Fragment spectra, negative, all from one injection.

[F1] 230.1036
(100.077, 100) [C5H10NO-]
(96.993, 32) [C4HO3-]
(154.088, 24) [C8H12NO2-]
(198.077, 18) [C9H12NO4-]
(70.030, 18) [C3H4NO-]
(215.023, 9)
(126.093, 6) [C7H12NO-]
(114.020, 4) [C4H4NO3-]
-> Ion C10H16NO5-, likely [M-H]- of C10H17NO5; structure open. Class: Carboxylic acids and derivatives. Confidence 0.99. CE 27.5.

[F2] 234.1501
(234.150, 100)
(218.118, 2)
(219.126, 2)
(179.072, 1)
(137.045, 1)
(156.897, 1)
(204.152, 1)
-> No confident match or formula. CE 27.5.

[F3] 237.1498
(179.108, 100) [C11H15O2-]
(237.149, 79) [precursor]
(178.100, 12) [C11H14O2-•]
(122.038, 9)
(59.014, 7) [C2H3O2-]
(164.080, 5)
-> Ion C14H21O3-, likely [M-H]- of C14H22O3; structure open. Confidence 0.98. CE 27.5.
Candidates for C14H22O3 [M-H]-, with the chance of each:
- 2-tert-butyl-5-(2-hydroxy-2-methylpropyl)benzene-1,4-diol, CC(C)(O)Cc1cc(O)c(C(C)(C)C)cc1O: 10%
- something else: 90%

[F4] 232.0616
(217.038, 100) [C11H7NO4-•]
(232.062, 48) [precursor]
(148.041, 42) [C8H6NO2-]
(158.025, 36)
(189.043, 7)
(218.041, 4)
-> Ion formula C12H10NO4-; adduct and structure open. Confidence 0.99. CE 27.5.

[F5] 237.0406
(134.038, 100) [C8H6O2-•]
(237.040, 65) [precursor]
(121.030, 53) [C7H5O2-]
(178.027, 50) [C9H6O4-•]
(149.061, 18) [C9H9O2-]
(193.051, 14) [C10H9O4-]
(222.017, 11) [C10H6O6-•]
(71.014, 10) [C3H3O2-]
(137.024, 10) [C7H5O3-]
(133.029, 8) [C8H5O2-]
(59.014, 7) [C2H3O2-]
(139.040, 5) [C7H7O3-]
-> Ion C11H9O6-, likely [M-H]- of C11H10O6; structure open. Class: Cinnamic acids and derivatives. Confidence 0.95. CE 27.5.
Candidates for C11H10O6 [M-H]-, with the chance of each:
- 5-[(E)-2-carboxyethenyl]-2-hydroxy-3-methoxybenzoic acid, COc1cc(C=CC(=O)O)cc(C(=O)O)c1O: 30%
- 2-[(4-hydroxy-3-methoxyphenyl)methylidene]propanedioic acid, COc1cc(C=C(C(=O)O)C(=O)O)ccc1O: 8%
- 2-[(3-hydroxy-4-methoxyphenyl)methylidene]propanedioic acid, COc1ccc(C=C(C(=O)O)C(=O)O)cc1O: 3%
- something else: 59%

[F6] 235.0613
(220.038, 100) [C11H8O5-•]
(235.061, 67) [precursor]
(190.027, 32) [C10H6O4-•]
(203.035, 16) [C11H7O4-]
(162.032, 14) [C9H6O3-•]
(202.027, 13) [C11H6O4-•]
(118.043, 11) [C8H6O-•]
(161.025, 9) [C9H5O3-]
(217.051, 8) [C12H9O4-]
(134.037, 4)
-> Ion formula C12H11O5-; adduct and structure open. Confidence 1.00. CE 27.5.

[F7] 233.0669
(101.061, 100) [C5H9O2-]
(59.014, 45) [C2H3O2-]
(112.988, 29) [C4HO4-]
(87.009, 21) [C3H3O3-]
(103.004, 17) [C3H3O4-]
(233.067, 5) [precursor]
-> Ion C9H13O7-, likely [M-H]- of C9H14O7; structure open. Confidence 0.99. CE 27.5.

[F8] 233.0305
(101.061, 100) [C5H9O2-]
(59.014, 43) [C2H3O2-]
(112.988, 27) [C4HO4-]
(87.009, 21) [C3H3O3-]
(103.004, 17) [C3H3O4-]
(99.009, 9) [C4H3O3-]
(71.014, 7) [C3H3O2-]
(145.009, 6)
(72.993, 5) [C2HO3-]
-> Ion C8H9O8-, likely [M-H]- of C8H10O8; structure open. Class: Carboxylic acids and derivatives. Confidence 0.97. CE 27.5.
Candidates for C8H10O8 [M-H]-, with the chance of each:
- diacetyl 2,3-dihydroxybutanedioate, CC(=O)OC(=O)C(O)C(O)C(=O)OC(C)=O: 21%
- 2,3-diacetyloxybutanedioic acid, CC(=O)OC(C(=O)O)C(OC(C)=O)C(=O)O: 15%
- something else: 64%

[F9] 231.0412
(176.035, 100) [C9H6NO3-]
(204.030, 82) [C10H6NO4-]
(133.017, 35)
(189.007, 31)
(161.012, 17)
(231.043, 12) [precursor]
(216.015, 11)
(220.026, 10)
(163.027, 8)
(200.022, 6)
(148.040, 5) [C8H6NO2-]
(222.041, 4)
-> Ion C11H7N2O4-, likely [M-H]- of C11H8N2O4; structure open. Confidence 0.99. CE 27.5.
Candidates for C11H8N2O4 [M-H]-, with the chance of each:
- 3-(2,3-dioxo-1H-indol-5-yl)-2,3-dihydroxypropanenitrile, N#CC(O)C(O)c1ccc2c(c1)C(=O)C(=O)N2: 8%
- COC1(C#N)C(=O)Nc2cc3c(cc21)OCO3 (in silico): 7%
- 3-(2,3-dioxo-1H-indol-6-yl)-2,3-dihydroxypropanenitrile, N#CC(O)C(O)c1ccc2c(c1)NC(=O)C2=O: 5%
- something else: 80%

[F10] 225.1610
(225.161, 100) [precursor]
(83.050, 84) [C5H7O-]
(81.035, 17) [C5H5O-]
(207.150, 11) [C12H19N2O-]
(125.072, 4) [C6H9N2O-]
-> Ion C12H21N2O2-, likely [M-H]- of C12H22N2O2; structure open. Confidence 0.99. CE 27.5.

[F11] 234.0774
(204.030, 100) [C10H6NO4-]
(219.054, 64) [C11H9NO4-•]
(176.035, 38) [C9H6NO3-]
(234.077, 23) [precursor]
(218.046, 7) [C11H8NO4-]
-> Ion C12H12NO4-, likely [M-H]- of C12H13NO4; structure open. Confidence 0.99. CE 27.5.
Candidates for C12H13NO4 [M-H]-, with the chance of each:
- 4,6,7-trimethoxy-1H-quinolin-2-one, COc1cc2[nH]c(=O)cc(OC)c2cc1OC: 32%
- 5,6,7-trimethoxy-1H-quinolin-4-one, COc1cc2[nH]ccc(=O)c2c(OC)c1OC: 9%
- 4-hydroxy-3,8-dimethoxy-1-methyl-1,2-dihydroquinolin-2-one, COc1c(O)c2cccc(OC)c2n(C)c1=O: 7%
- 6,7,8-trimethoxy-2H-isoquinolin-1-one, COc1cc2cc[nH]c(=O)c2c(OC)c1OC: 7%
- 4-hydroxy-6,8-dimethoxy-1-methylquinolin-2-one, COc1cc(OC)c2c(c1)c(O)cc(=O)n2C: 5%
- something else: 40%

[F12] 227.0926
(72.993, 100) [C2HO3-]
(227.093, 31) [precursor]
(165.092, 5) [C10H13O2-]
-> Ion C11H15O5-, likely [M-H]- of C11H16O5; structure open. Confidence 0.99. CE 27.5.
Candidates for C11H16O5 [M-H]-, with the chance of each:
- CC1=CC(=O)CC(C)(C)C1(O)C(O)C(=O)O (in silico): 15%
- something else: 85%

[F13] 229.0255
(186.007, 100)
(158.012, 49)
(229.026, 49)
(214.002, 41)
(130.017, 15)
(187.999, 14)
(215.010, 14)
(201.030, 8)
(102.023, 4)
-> Ion C11H5N2O4-, likely [M-H]- of C11H6N2O4; structure open. Confidence 0.97. CE 27.5.

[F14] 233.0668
(101.061, 100) [C5H9O2-]
(59.014, 42) [C2H3O2-]
(112.988, 27) [C4HO4-]
(87.009, 19) [C3H3O3-]
(103.004, 16) [C3H3O4-]
(117.056, 8) [C5H9O3-]
(233.067, 6) [precursor]
-> Ion C9H13O7-, likely [M-H]- of C9H14O7; structure open. Confidence 0.99. CE 27.5.

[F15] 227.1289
(227.129, 100) [precursor]
(199.134, 58) [C11H19O3-]
(209.118, 14) [C12H17O3-]
(183.139, 9) [C11H19O2-]
(58.006, 7)
(181.123, 5) [C11H17O2-]
(165.129, 4) [C11H17O-]
(155.144, 3) [C10H19O-]
-> Ion formula C12H19O4-; adduct and structure open. Confidence 1.00. CE 27.5.

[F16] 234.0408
(219.017, 100)
(234.041, 83) [precursor]
(191.022, 82) [C9H5NO4-•]
(160.004, 23)
(147.033, 19) [C8H5NO2-•]
(187.999, 16)
(133.017, 15)
(152.035, 11) [C7H6NO3-]
(163.027, 10)
(135.033, 7)
(146.025, 6)
(220.023, 6)
(162.020, 4)
(161.012, 4)
-> Ion formula C11H8NO5-; adduct and structure open. Confidence 1.00. CE 27.5.

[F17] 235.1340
(59.014, 100) [C2H3O2-]
(235.134, 33) [precursor]
(163.113, 29) [C11H15O-]
(191.144, 15) [C13H19O-]
-> Ion C14H19O3-, likely [M-H]- of C14H20O3; structure open. Confidence 0.99. CE 27.5.

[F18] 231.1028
(213.092, 100) [C14H13O2-]
(231.103, 56) [precursor]
(174.032, 32) [C10H6O3-•]
(197.061, 20) [C13H9O2-]
(172.053, 9)
(187.041, 6) [C11H7O3-]
(198.069, 6)
(159.045, 6) [C10H7O2-]
(214.096, 4)
-> Ion C14H15O3-, likely [M-H]- of C14H16O3; structure open. Confidence 0.99. CE 27.5.

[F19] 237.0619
(87.009, 100) [C3H3O3-]
(129.020, 19) [C5H5O4-]
(78.959, 10)
(237.062, 5) [precursor]
-> Ion C8H13O8-, likely [M-H]- of C8H14O8; structure open. Confidence 0.98. CE 27.5.
Candidates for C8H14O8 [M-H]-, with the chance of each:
- 3-Deoxy-manno-oct-2-ulosonic acid, O=C(O)C1(O)CC(O)C(O)C(C(O)CO)O1: 34%
- O=C(O)C(=O)CC(O)C(O)C(O)C(O)CO: 14%
- O=C(O)C(O)C1OC(CO)C(O)C(O)C1O: 6%
- something else: 46%

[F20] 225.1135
(225.113, 100) [precursor]
(207.103, 77) [C12H15O3-]
(181.124, 29) [C11H17O2-]
(59.014, 12) [C2H3O2-]
(163.113, 12) [C11H15O-]
(97.029, 9) [C5H5O2-]
(93.035, 7)
(109.066, 5) [C7H9O-]
(137.025, 5) [C7H5O3-]
(110.038, 4)
(125.097, 4) [C8H13O-]
(179.108, 4) [C11H15O2-]
(61.988, 4)
(99.009, 4)
(165.019, 3)
(210.053, 3)
-> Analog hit: 5-(4-methyl-5-oxo-2H-furan-3-yl)pentanoic acid | CC1=C(CCCCC(=O)O)COC1=O | [M-H]- | delta +28.0313 | +C2H4. Likely C12H18O4, observed as [M-H]-. The scaffold is a hypothesis. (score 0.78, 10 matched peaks). CE 27.5.

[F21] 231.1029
(187.077, 100) [C12H11O2-]
(231.103, 24) [precursor]
(202.064, 20) [C12H10O3-•]
(172.053, 14) [C11H8O2-•]
(201.056, 11) [C12H9O3-]
(173.061, 4) [C11H9O2-]
-> Ion C14H15O3-, likely [M-H]- of C14H16O3; structure open. Confidence 0.99. CE 27.5.

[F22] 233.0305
(101.061, 100) [C5H9O2-]
(59.014, 43) [C2H3O2-]
(112.988, 27) [C4HO4-]
(87.009, 21) [C3H3O3-]
(103.004, 17) [C3H3O4-]
(99.009, 9) [C4H3O3-]
(71.014, 7) [C3H3O2-]
(145.009, 6)
(72.993, 5) [C2HO3-]
-> Ion C8H9O8-, likely [M-H]- of C8H10O8; structure open. Class: Carboxylic acids and derivatives. Confidence 0.97. CE 27.5.
Candidates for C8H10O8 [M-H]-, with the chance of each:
- diacetyl 2,3-dihydroxybutanedioate, CC(=O)OC(=O)C(O)C(O)C(=O)OC(C)=O: 21%
- 2,3-diacetyloxybutanedioic acid, CC(=O)OC(C(=O)O)C(OC(C)=O)C(=O)O: 15%
- something else: 64%

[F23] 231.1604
(231.160, 100) [precursor]
(213.150, 5) [C12H21O3-]
(171.103, 4) [C9H15O3-]
(229.145, 3)
(127.113, 2) [C8H15O-]
(57.034, 2) [C3H5O-]
(155.144, 1)
(183.139, 1)
(185.155, 1)
(195.139, 1) [C12H19O2-]
(87.045, 1) [C4H7O2-]
(125.098, 1)
-> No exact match. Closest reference: 9,10-Dihydroxystearic acid, CCCCCCCCC(O)C(O)CCCCCCCC(=O)O ([M-H]- 315.2541), shifted by -84.0939 (-C6H12). Ion C12H23O4-, neutral C12H24O4. Probably C6H12 fewer (shorter chain); the site is not known. The formula is firmer than the structure. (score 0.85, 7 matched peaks). CE 27.5.

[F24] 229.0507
(185.061, 100) [C12H9O2-]
(184.053, 46) [C12H8O2-•]
(229.051, 15) [precursor]
(157.066, 9) [C11H9O-]
(158.037, 7)
(143.050, 6) [C10H7O-]
-> Ion C13H9O4-, likely [M-H]- of C13H10O4; structure open. Confidence 0.86. CE 27.5.
Candidates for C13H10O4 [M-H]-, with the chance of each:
- O=C(O)c1ccccc1-c1cccc(O)c1O: 8%
- 4-(3,4-dihydroxyphenyl)benzoic acid, O=C(O)c1ccc(-c2ccc(O)c(O)c2)cc1: 8%
- 4-(2,5-dihydroxyphenyl)benzoic acid, O=C(O)c1ccc(-c2cc(O)ccc2O)cc1: 6%
- something else: 78%

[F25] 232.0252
(173.012, 100)
(117.022, 27)
(232.025, 24) [precursor]
(144.046, 21) [C9H6NO-]
(114.020, 17)
(116.051, 15) [C8H6N-]
(59.014, 11)
(145.017, 10)
(70.030, 8)
(204.030, 8) [C10H6NO4-]
(176.035, 7) [C9H6NO3-]
(188.036, 6) [C10H6NO3-]
(117.035, 5) [C8H5O-]
(133.017, 4)
(146.025, 4)
-> Ion C11H6NO5-, likely [M-H]- of C11H7NO5; structure open. Confidence 0.99. CE 27.5.
Candidates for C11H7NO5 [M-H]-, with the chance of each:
- 8-methoxy-3,4-dioxoquinoline-2-carboxylic acid, COc1cccc2c1N=C(C(=O)O)C(=O)C2=O: 6%
- methyl 4,5,8-trioxo-3H-quinoline-2-carboxylate, COC(=O)C1=NC2=C(C(=O)C=CC2=O)C(=O)C1: 6%
- 5-methoxy-3,4-dioxoquinoline-2-carboxylic acid, COc1cccc2c1C(=O)C(=O)C(C(=O)O)=N2: 5%
- COC(=O)c1ccc[n+](-c2c([O-])c(=O)c2=O)c1: 5%
- something else: 78%

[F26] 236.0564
(221.033, 100) [C10H7NO5-•]
(189.007, 81)
(162.020, 61)
(236.057, 17) [precursor]
(161.012, 16)
(133.017, 16)
(163.028, 11) [C8H5NO3-•]
(204.030, 10) [C10H6NO4-]
(222.039, 9)
-> Ion formula C11H10NO5-; adduct and structure open. Confidence 0.99. CE 27.5.

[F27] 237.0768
(237.077, 100) [precursor]
(133.066, 20) [C9H9O-]
(131.050, 17) [C9H7O-]
(105.071, 14) [C8H9-]
(179.071, 9) [C10H11O3-]
(119.050, 9) [C8H7O-]
(222.052, 9)
(147.045, 7) [C9H7O2-]
(118.042, 6) [C8H6O-•]
(103.055, 5) [C8H7-]
(115.056, 5) [C9H7-]
(177.056, 5) [C10H9O3-]
(59.014, 5)
(70.033, 5)
(149.061, 4) [C9H9O2-]
(121.030, 4) [C7H5O2-]
(163.040, 3) [C9H7O3-]
(71.014, 3)
-> [M-H]- of C12H14O5. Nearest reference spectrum 3,4,5-Trimethoxycinnamic acid, COc1cc(C=CC(=O)O)cc(OC)c1OC; the fit is partial, so an isomer is as likely. Class: Cinnamic acids and derivatives. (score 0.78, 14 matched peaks). CE 27.5.

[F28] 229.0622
(229.062, 100) [precursor]
(214.039, 37) [C11H6N2O3-•]
(199.015, 26)
(171.020, 3)
(213.030, 3)
(59.014, 3) [C2H3O2-]
(71.014, 3) [C3H3O2-]
(186.069, 2)
(172.055, 2)
(185.059, 2)
(200.048, 2)
(201.093, 2)
-> Ion C12H9N2O3-, likely [M-H]- of C12H10N2O3; structure open. Confidence 0.95. CE 27.5.

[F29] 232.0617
(114.020, 100) [C4H4NO3-]
(70.030, 57) [C3H4NO-]
(117.035, 30) [C8H5O-]
(173.012, 16)
(134.061, 15) [C8H8NO-]
(91.055, 13) [C7H7-]
(96.993, 9) [C4HO3-]
(59.014, 8) [C2H3O2-]
(146.062, 8) [C9H8NO-]
(188.072, 7) [C11H10NO2-]
(117.023, 5)
-> Ion formula C12H10NO4-; adduct and structure open. Confidence 0.98. CE 27.5.

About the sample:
Source given for the study: Clematis chinensis
Instrument: Q Exactive
Study: Reference metabolome of Clematis chinensis, several tissues, redundant spectra removed
